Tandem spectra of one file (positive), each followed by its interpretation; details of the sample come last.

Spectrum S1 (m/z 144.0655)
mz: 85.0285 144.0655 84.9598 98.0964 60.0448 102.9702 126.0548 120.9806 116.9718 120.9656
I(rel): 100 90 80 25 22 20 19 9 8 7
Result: Ion formula C6H10NO3+; adduct and structure open. tR 739 s.
Peaks:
- 144.0655 C6H10NO3+ precursor
- 126.0548 C6H8NO2+ (H2O lost)
- 85.0285 C4H5O2+ (C2H5NO lost)
- 60.0448 C2H6NO+ (C4H4O2 lost)

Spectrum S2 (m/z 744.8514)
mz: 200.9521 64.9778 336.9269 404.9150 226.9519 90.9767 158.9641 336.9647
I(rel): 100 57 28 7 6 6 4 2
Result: Unassigned. tR 710 s.

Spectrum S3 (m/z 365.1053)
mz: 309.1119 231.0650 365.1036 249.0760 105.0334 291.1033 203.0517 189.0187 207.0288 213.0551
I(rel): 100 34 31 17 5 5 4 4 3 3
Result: Not annotated. tR 545 s.

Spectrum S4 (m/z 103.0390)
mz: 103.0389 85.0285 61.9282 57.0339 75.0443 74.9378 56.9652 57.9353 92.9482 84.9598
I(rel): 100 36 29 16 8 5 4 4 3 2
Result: C4H7O3+; most likely C4H6O3 as [M+H]+. No structure assigned. tR 716 s.
Peaks:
- 103.0389 C4H7O3+ precursor
- 85.0285 C4H5O2+ (H2O lost)
- 75.0443 C3H7O2+ (CO lost)
- 57.0339 C3H5O+ (CH2O2 lost)

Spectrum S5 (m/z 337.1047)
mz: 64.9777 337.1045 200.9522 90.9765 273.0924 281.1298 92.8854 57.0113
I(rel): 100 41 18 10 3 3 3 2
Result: Unassigned. tR 716 s.

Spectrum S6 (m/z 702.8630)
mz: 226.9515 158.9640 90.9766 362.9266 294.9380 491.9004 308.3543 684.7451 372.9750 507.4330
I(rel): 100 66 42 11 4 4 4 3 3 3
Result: No annotation. tR 712 s.

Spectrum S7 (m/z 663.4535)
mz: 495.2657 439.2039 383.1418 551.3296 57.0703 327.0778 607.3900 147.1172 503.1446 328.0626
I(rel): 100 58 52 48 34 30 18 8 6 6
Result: Unknown. tR 635 s.

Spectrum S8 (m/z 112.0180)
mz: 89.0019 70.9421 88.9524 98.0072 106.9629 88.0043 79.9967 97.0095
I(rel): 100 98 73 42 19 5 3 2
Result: Unassigned. tR 718 s.

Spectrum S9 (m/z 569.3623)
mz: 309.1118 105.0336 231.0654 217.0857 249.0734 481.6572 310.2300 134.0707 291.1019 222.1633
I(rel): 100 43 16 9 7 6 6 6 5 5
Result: Ion formula C38H49O4+; adduct and structure open. tR 553 s.
Peaks:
- 309.1118 C19H17O4+
- 291.1019 C19H15O3+
- 231.0654 C13H11O4+
- 217.0857 C13H13O3+
- 105.0336 C7H5O+

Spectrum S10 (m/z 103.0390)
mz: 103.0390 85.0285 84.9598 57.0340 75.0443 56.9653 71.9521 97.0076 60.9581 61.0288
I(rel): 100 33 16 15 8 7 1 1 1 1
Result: C4H7O3+; most likely C4H6O3 as [M+H]+. No structure assigned. tR 738 s.
Peaks:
- 103.0390 C4H7O3+ precursor
- 85.0285 C4H5O2+ (H2O lost)
- 75.0443 C3H7O2+ (CO lost)
- 57.0340 C3H5O+ (CH2O2 lost)
Ranked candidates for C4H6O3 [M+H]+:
- Acetoacetic acid, CC(=O)CC(=O)O 8%
- O=C1CC(O)CO1 6%
- 3,4-dihydroxybut-3-en-2-one, CC(=O)C(O)=CO 5%
- something else 81%

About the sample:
Source given for the study: environmental samples
Acquired on: Q Exactive
Study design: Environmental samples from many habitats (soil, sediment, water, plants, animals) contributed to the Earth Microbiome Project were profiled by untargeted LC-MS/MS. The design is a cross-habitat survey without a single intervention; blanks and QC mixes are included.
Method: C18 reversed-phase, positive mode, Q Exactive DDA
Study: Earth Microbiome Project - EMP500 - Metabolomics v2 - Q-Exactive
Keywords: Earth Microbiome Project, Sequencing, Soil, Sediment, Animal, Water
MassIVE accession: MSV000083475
